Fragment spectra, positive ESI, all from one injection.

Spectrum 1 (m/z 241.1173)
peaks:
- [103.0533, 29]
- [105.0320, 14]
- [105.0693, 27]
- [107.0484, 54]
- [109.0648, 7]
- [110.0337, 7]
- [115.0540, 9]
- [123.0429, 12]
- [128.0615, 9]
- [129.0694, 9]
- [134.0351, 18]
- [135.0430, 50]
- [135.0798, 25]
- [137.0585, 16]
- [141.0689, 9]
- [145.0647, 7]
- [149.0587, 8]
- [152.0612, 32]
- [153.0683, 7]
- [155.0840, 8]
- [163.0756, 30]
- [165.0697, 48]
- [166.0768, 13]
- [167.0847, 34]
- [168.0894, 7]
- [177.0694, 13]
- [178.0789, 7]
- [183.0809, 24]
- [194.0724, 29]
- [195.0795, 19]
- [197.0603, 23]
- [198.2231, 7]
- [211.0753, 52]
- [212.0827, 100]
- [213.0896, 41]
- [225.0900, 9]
No annotation. RT 8.2 min.

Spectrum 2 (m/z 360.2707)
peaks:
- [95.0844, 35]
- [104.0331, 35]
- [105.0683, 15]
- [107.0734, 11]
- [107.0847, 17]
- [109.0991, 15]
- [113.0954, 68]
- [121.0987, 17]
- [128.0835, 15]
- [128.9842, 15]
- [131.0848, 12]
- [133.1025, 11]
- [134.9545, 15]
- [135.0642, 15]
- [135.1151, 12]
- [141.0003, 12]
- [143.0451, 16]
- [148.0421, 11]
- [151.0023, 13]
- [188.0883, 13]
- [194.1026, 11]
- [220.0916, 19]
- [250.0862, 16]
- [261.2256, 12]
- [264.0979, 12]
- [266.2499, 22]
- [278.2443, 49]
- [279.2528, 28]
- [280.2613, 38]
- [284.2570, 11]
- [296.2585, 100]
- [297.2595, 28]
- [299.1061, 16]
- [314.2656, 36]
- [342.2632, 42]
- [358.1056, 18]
Main product ions: 342.2632 C19H36NO4+, 296.2585 C18H34NO2+, 278.2443 C18H32NO+, 113.0954 C7H13O+. C19H38NO5+; most likely C19H37NO5 as [M+H]+. No structure assigned. RT 7.8 min.
Structure candidates for C19H37NO5 [M+H]+, most likely first: 24% 2-amino-3-hydroxy-2-(hydroxymethyl)-12-oxooctadecanoic acid, CCCCCCC(=O)CCCCCCCCC(O)C(N)(CO)C(=O)O | 76% other

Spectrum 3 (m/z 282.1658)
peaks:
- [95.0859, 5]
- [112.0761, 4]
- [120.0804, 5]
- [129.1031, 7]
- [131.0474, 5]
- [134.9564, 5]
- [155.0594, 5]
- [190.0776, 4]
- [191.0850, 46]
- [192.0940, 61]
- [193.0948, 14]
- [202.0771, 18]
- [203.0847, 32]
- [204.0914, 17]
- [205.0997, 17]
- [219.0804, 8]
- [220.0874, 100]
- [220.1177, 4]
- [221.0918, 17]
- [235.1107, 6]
No confident match or formula. RT 7.1 min.

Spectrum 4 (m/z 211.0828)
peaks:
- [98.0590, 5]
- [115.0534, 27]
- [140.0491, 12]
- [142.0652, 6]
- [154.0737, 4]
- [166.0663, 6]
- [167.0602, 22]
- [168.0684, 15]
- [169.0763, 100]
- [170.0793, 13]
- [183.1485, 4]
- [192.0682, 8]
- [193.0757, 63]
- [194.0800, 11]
Fragments: 193.0757 C13H9N2+, 169.0763 C11H9N2+. C13H10N2O, seen as [M+H]+; assigned to 1-acetyl beta carboline, CC(=O)c1nccc2c1[nH]c1ccccc12. Likely class: Harmala alkaloids. RT 7.3 min.
Structure candidates for C13H10N2O [M+H]+, most likely first: 93% 1-acetyl beta carboline, CC(=O)c1nccc2c1[nH]c1ccccc12 | 7% other

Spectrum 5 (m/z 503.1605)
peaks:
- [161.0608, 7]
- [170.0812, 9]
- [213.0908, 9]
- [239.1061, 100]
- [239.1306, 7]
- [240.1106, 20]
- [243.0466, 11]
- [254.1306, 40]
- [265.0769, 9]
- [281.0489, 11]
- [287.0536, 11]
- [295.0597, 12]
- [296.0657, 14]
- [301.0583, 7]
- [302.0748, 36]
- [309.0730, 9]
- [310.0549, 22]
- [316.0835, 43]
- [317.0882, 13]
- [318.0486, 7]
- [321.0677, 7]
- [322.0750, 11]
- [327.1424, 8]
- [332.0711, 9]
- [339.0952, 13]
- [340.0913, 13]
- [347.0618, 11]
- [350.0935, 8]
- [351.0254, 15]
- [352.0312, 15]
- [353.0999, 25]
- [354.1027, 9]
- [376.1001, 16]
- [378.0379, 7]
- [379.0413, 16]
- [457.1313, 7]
Not annotated. RT 8.1 min.

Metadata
Organism or sample type: Photorhabdus or Xenorhabdus
Mass spectrometer: impact
Preparation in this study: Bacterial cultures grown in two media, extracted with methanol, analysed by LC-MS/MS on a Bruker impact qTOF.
Extract: methanol
Material: bacterial culture extract
Method: Bruker impact qTOF LC-MS/MS
Data set: PhotoXeno Thai screen
MassIVE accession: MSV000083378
